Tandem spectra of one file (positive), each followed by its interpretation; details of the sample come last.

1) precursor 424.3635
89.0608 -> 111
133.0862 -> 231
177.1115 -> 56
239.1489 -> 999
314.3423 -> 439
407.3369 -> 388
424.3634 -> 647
The ion is C22H50NO6+. Class: Organooxygen compounds. Confidence 0.99. RT = 1.7 min.
Peaks:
- 424.3634 precursor
- 407.3369 C22H47O6+
- 314.3423 C20H44NO+
- 239.1489 C10H23O6+

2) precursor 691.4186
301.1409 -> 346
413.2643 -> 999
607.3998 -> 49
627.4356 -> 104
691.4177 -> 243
Ion C40H60NaO8+, likely [M+Na]+ of C40H60O8; structure open. Confidence 0.96. RT = 3.5 min.
Peaks:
- 691.4177 precursor
- 413.2643 C24H38NaO4+
- 301.1409 C16H22NaO4+
Chance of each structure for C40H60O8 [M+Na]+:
- CCC(C)C(=O)c1c(O)c(CC=C(C)C)c(O)c(C(CCCCC(C)C)c2c(O)c(CC=C(C)C)c(O)c(C(O)C(C)CC)c2O)c1O (in silico) 0.19
- other 0.81

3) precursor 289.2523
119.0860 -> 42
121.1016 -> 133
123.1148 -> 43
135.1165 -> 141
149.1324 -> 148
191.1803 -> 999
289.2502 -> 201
The ion is C20H33O+. Confidence 1.00. RT = 2.1 min.
Peaks:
- 289.2502 precursor
- 191.1803 C14H23+
- 149.1324 C11H17+
- 135.1165 C10H15+
- 121.1016 C9H13+
- 119.0860 C9H11+

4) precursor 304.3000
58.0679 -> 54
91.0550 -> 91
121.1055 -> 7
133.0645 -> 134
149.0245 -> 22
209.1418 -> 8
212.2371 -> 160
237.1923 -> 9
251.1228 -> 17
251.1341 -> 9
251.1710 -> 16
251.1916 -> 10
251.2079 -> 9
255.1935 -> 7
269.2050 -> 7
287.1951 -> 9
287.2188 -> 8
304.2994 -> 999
The ion is C21H38N+. Class: Benzene and substituted derivatives. Confidence 0.99. RT = 0.9 min.
Peaks:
- 304.2994 precursor
- 212.2371 C14H30N+
- 91.0550 C7H7+

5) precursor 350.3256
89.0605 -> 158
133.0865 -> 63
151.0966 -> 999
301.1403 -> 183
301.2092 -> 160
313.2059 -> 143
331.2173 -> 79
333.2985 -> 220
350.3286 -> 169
Ion C19H44NO4+, likely [M+NH4]+ of C19H40O4; structure open. Class: Organooxygen compounds. Confidence 0.96. RT = 2.2 min.
Peaks:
- 350.3286 precursor
- 333.2985 C19H41O4+
- 151.0966 C6H15O4+
Chance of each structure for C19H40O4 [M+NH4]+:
- 2-[2-(2-tridecoxyethoxy)ethoxy]ethanol, CCCCCCCCCCCCCOCCOCCOCCO 0.50
- other 0.50

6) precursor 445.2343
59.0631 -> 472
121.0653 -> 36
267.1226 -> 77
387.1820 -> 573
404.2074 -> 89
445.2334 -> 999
The ion is C24H33N2O6+. This ion alone may not settle the call. Confidence 0.95. RT = 0.5 min.
Peaks:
- 445.2334 precursor
- 404.2074 C22H30NO6+
- 387.1820 C22H27O6+
- 267.1226 C14H19O5+
- 121.0653 C8H9O+

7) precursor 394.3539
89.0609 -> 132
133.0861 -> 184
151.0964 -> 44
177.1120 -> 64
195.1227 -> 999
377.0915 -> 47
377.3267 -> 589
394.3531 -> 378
Ion C21H48NO5+, likely [M+NH4]+ of C21H44O5; structure open. Confidence 0.95. RT = 2.1 min.
Peaks:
- 394.3531 precursor
- 377.3267 C21H45O5+
- 195.1227 C8H19O5+
- 151.0964 C6H15O4+
Chance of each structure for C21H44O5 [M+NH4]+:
- 2-[2-[2-(2-tridecoxyethoxy)ethoxy]ethoxy]ethanol, CCCCCCCCCCCCCOCCOCCOCCOCCO 0.26
- 2-[2-[2-[2-(11-methyldodecoxy)ethoxy]ethoxy]ethoxy]ethanol, CC(C)CCCCCCCCCCOCCOCCOCCOCCO 0.03
- other 0.71

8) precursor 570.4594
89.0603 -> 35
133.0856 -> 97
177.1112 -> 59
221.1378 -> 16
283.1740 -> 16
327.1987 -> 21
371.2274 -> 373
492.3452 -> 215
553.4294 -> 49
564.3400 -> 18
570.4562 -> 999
Ion C29H64NO9+, likely [M+NH4]+ of C29H60O9; structure open. Confidence 0.92. RT = 1.8 min.
Peaks:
- 570.4562 precursor
- 553.4294 C29H61O9+
- 371.2274 C16H35O9+
- 283.1740 C12H27O7+
- 221.1378 C10H21O5+
- 177.1112 C8H17O4+
- 133.0856 C6H13O3+
- 89.0603 C4H9O2+
Chance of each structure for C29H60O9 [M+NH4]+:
- CCCCCCCCCCCC(C)OCCOCCOCCOCCOCCOCCOCCOCCO 0.23
- CCCCCCCCCCCCCOCCOCCOCCOCCOCCOCCOCCOCCO 0.06
- CCCCCCC(CCCCCC)OCCOCCOCCOCCOCCOCCOCCOCCO (in silico) 0.03
- other 0.68

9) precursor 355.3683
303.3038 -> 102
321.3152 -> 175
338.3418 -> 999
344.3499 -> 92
The ion is C22H47N2O+. Confidence 0.97. RT = 4.5 min.
Peaks:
- 338.3418 C22H44NO+

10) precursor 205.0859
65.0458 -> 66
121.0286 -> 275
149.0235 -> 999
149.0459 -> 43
The ion is C12H13O3+. May be an in-source fragment. Confidence 1.00. RT = 3.9 min.
Peaks:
- 149.0235 C8H5O3+
- 121.0286 C7H5O2+

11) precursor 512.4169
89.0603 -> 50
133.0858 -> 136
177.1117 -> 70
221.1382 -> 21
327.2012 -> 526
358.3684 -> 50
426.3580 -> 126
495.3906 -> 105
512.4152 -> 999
The ion is C26H58NO8+. Class: Organooxygen compounds. Confidence 0.99. RT = 1.6 min.
Peaks:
- 512.4152 precursor
- 495.3906 C26H55O8+
- 426.3580 C25H48NO4+
- 358.3684 C22H48NO2+
- 327.2012 C14H31O8+
- 221.1382 C10H21O5+
- 177.1117 C8H17O4+
- 133.0858 C6H13O3+
- 89.0603 C4H9O2+

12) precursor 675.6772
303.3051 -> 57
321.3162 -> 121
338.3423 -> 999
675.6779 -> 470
The ion is C44H87N2O2+. Class: Fatty Acyls. Confidence 0.98. RT = 4.4 min.
Peaks:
- 675.6779 precursor
- 338.3423 C22H44NO+
- 321.3162 C22H41O+
- 303.3051 C22H39+

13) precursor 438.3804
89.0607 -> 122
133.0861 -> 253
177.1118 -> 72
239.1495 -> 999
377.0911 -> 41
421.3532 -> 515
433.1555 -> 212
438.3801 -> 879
Ion C23H52NO6+, likely [M+NH4]+ of C23H48O6; structure open. Class: Organooxygen compounds. Confidence 0.98. RT = 2.2 min.
Peaks:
- 438.3801 precursor
- 421.3532 C23H49O6+
- 239.1495 C10H23O6+
Chance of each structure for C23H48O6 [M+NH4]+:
- 2-[2-[2-[2-(2-tridecoxyethoxy)ethoxy]ethoxy]ethoxy]ethanol, CCCCCCCCCCCCCOCCOCCOCCOCCOCCO 0.16
- CCCCCCCCCCCC(C)OCCOCCOCCOCCOCCO (in silico) 0.06
- other 0.78

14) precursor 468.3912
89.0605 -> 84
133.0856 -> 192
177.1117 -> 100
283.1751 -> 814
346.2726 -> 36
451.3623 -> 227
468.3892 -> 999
Ion C24H54NO7+, likely [M+NH4]+ of C24H50O7; structure open. Class: Organooxygen compounds. Confidence 0.98. RT = 1.6 min.
Peaks:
- 468.3892 precursor
- 451.3623 C24H51O7+
- 283.1751 C12H27O7+
Chance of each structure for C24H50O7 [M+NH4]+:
- Hexaethylene glycol monododecyl ether, CCCCCCCCCCCCOCCOCCOCCOCCOCCOCCO 0.45
- CCCCCCCCCCC(C)OCCOCCOCCOCCOCCOCCO (in silico) 0.04
- CCCCCCCC(CCCC)OCCOCCOCCOCCOCCOCCO 0.03
- other 0.48

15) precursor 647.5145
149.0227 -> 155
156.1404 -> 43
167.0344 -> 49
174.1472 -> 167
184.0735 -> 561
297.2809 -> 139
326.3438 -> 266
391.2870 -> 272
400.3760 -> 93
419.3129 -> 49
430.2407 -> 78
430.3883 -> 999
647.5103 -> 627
SM 30:1;O2, C35H71N2O6P, [M+H]+; sphingomyelin by its class-specific fragments. Only the total of carbons and double bonds is known. RT = 4.3 min.
Peaks:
- 647.5103 precursor
- 400.3760 C24H50NO3+
- 184.0735 C5H15NO4P+
- 149.0227 C8H5O3+

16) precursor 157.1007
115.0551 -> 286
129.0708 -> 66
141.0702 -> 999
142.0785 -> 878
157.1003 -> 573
The ion is C12H13+. Confidence 1.00. RT = 1.5 min.
Peaks:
- 157.1003 precursor
- 142.0785 C11H10+•
- 141.0702 C11H9+

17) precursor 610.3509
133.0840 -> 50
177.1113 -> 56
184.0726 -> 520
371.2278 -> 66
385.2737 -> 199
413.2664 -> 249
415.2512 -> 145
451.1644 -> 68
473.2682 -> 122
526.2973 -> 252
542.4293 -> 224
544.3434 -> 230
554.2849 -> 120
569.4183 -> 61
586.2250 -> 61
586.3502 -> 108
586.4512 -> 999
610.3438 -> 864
PC 24:6, C32H52NO8P, [M+H]+; phosphatidylcholine by its class-specific fragments. RT = 1.3 min.
Peaks:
- 610.3438 precursor
- 554.2849 C28H45NO8P+
- 385.2737 C25H37O3+
- 184.0726 C5H15NO4P+

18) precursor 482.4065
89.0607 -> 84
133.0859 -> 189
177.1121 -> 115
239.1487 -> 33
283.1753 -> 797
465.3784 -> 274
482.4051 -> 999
Ion C25H56NO7+, likely [M+NH4]+ of C25H52O7; structure open. Class: Organooxygen compounds. Confidence 0.94. RT = 2.0 min.
Peaks:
- 482.4051 precursor
- 465.3784 C25H53O7+
- 283.1753 C12H27O7+
- 239.1487 C10H23O6+
Chance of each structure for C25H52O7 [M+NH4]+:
- CCCCCCCCCCCCCOCCOCCOCCOCCOCCOCCO 0.22
- CCCCCCCCCCCC(C)OCCOCCOCCOCCOCCOCCO (in silico) 0.10
- other 0.68

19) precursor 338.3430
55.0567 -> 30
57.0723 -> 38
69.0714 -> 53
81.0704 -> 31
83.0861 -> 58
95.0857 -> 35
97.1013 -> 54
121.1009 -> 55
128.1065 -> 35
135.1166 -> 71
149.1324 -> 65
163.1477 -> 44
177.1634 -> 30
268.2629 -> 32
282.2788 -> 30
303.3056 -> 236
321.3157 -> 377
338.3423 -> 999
The ion is C22H44NO+. Class: Fatty Acyls. Confidence 1.00. RT = 4.5 min.
Peaks:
- 338.3423 precursor
- 321.3157 C22H41O+
- 303.3056 C22H39+
- 282.2788 C18H36NO+
- 268.2629 C17H34NO+
- 177.1634 C13H21+
- 163.1477 C12H19+
- 149.1324 C11H17+
- 135.1166 C10H15+
- 128.1065 C7H14NO+
- 121.1009 C9H13+
- 97.1013 C7H13+
- 95.0857 C7H11+
- 83.0861 C6H11+
- 81.0704 C6H9+

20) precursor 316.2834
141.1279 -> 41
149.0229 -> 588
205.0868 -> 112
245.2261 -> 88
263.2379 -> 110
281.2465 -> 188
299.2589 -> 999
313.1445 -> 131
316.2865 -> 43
Ion C18H38NO3+, likely [M+NH4]+ of C18H34O3; structure open. Confidence 0.96. RT = 1.1 min.
Peaks:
- 316.2865 precursor
- 299.2589 C18H35O3+
- 281.2465 C18H33O2+
- 263.2379 C18H31O+
- 245.2261 C18H29+
- 141.1279 C9H17O+
Chance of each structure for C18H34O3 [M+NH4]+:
- 10-Oxooctadecanoic acid, CCCCCCCCC(=O)CCCCCCCCC(=O)O 0.11
- FA 18:1+1O, CCCCCCCCC1OC1CCCCCCCC(=O)O 0.11
- 9-Oxooctadecanoic acid, CCCCCCCCCC(=O)CCCCCCCC(=O)O 0.10
- 12-Oxooctadecanoic acid, CCCCCCC(=O)CCCCCCCCCCC(=O)O 0.04
- 11-Oxooctadecanoic acid, CCCCCCCC(=O)CCCCCCCCCC(=O)O 0.04
- other 0.60

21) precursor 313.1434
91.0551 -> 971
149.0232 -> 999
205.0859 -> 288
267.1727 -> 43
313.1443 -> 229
[M+H]+ of C19H20O4: Benzyl butyl phthalate, CCCCOC(=O)c1ccccc1C(=O)OCc1ccccc1, or an isomer much like it. Class: Benzene and substituted derivatives. Confidence 0.96. RT = 1.1 min.
Peaks:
- 313.1443 precursor
- 205.0859 C12H13O3+
- 149.0232 C8H5O3+
- 91.0551 C7H7+
Chance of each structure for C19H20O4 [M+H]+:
- Benzyl butyl phthalate, CCCCOC(=O)c1ccccc1C(=O)OCc1ccccc1 0.42
- other 0.58

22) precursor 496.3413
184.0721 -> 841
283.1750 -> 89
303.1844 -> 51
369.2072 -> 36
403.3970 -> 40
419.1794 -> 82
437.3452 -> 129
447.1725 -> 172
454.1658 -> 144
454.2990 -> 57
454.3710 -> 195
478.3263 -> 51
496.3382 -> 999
The ion is C24H51NO7P+. Class: Glycerophospholipids. Confidence 0.99. RT = 1.4 min.
Peaks:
- 496.3382 precursor
- 478.3263 C24H49NO6P+
- 184.0721 C5H15NO4P+

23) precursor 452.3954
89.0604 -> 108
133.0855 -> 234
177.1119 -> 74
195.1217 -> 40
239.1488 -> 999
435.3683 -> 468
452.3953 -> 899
Ion C24H54NO6+, likely [M+NH4]+ of C24H50O6; structure open. Class: Organooxygen compounds. Confidence 0.98. RT = 2.5 min.
Peaks:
- 452.3953 precursor
- 435.3683 C24H51O6+
- 239.1488 C10H23O6+
- 195.1217 C8H19O5+
Chance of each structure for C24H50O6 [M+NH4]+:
- CCCCCCCCCCCCCCOCCOCCOCCOCCOCCO 0.43
- CCCCCCCCCCCCC(C)OCCOCCOCCOCCOCCO (in silico) 0.05
- other 0.52

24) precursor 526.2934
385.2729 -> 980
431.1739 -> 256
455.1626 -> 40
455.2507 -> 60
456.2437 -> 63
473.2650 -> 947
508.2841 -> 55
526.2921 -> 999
Level 3: LPE 22:6 | C27H44NO7P | [M+H]+. RT = 1.3 min.
Peaks:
- 526.2921 precursor
- 508.2841 C27H43NO6P+
- 473.2650 C24H42O7P+
- 385.2729 C25H37O3+

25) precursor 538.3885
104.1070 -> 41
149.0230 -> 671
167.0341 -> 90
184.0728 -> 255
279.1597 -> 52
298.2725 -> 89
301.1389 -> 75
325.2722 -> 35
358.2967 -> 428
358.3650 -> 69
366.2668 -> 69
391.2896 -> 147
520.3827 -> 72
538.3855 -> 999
Lipid: LPC 19:0 (C27H56NO7P, [M+H]+). RT = 2.8 min.
Peaks:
- 538.3855 precursor
- 358.2967 C20H40NO4+
- 325.2722 C20H37O3+
- 301.1389 C11H26O7P+
- 298.2725 C18H36NO2+
- 279.1597 C16H23O4+
- 184.0728 C5H15NO4P+
- 167.0341 C8H7O4+
- 149.0230 C8H5O3+
- 104.1070 C5H14NO+

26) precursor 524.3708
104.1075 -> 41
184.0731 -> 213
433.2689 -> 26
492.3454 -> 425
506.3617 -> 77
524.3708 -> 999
Fragments are those of a lysophosphatidylcholine. Mass fits LPC 18:0, C26H54NO7P, as [M+H]+. RT = 2.4 min.
Peaks:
- 524.3708 precursor
- 506.3617 C26H53NO6P+
- 492.3454 C25H51NO6P+
- 184.0731 C5H15NO4P+
- 104.1075 C5H14NO+

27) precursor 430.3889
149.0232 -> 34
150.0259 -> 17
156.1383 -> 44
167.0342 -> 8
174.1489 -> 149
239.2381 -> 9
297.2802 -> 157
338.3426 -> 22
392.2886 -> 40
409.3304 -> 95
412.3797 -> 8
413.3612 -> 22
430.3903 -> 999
Ion C25H52NO4+, likely [M+H]+ of C25H51NO4; structure open. Class: Fatty Acyls. Confidence 0.92. RT = 4.0 min.
Peaks:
- 430.3903 precursor
- 413.3612 C25H49O4+
- 412.3797 C25H50NO3+
- 338.3426 C22H44NO+
- 297.2802 C19H37O2+
- 239.2381 C16H31O+
- 174.1489 C9H20NO2+
- 156.1383 C9H18NO+
Chance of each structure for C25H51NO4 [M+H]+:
- CCCCCCCCCCCCCCCC(=O)OC(C)CN(CC(C)O)CC(C)O (in silico) 0.17
- other 0.83

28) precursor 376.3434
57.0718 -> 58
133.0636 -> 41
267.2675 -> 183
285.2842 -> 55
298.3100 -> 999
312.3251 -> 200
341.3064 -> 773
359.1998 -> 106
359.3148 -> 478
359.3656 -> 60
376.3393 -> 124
The ion is C21H46NO4+. Class: Glycerolipids. Confidence 1.00. RT = 3.7 min.
Peaks:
- 376.3393 precursor
- 359.3148 C21H43O4+
- 341.3064 C21H41O3+
- 312.3251 C20H42NO+
- 298.3100 C19H40NO+
- 267.2675 C18H35O+

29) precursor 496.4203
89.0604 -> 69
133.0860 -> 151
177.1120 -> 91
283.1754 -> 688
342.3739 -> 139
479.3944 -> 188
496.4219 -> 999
The ion is C26H58NO7+. Confidence 0.99. RT = 2.4 min.
Peaks:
- 496.4219 precursor
- 479.3944 C26H55O7+
- 342.3739 C22H48NO+
- 283.1754 C12H27O7+

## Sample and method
Sample metadata: run type: pooled QC
Title: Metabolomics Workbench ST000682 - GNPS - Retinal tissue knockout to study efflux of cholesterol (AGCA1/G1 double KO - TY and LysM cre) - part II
Tags: Metabolomics Workbench, ST000682, MS analysis
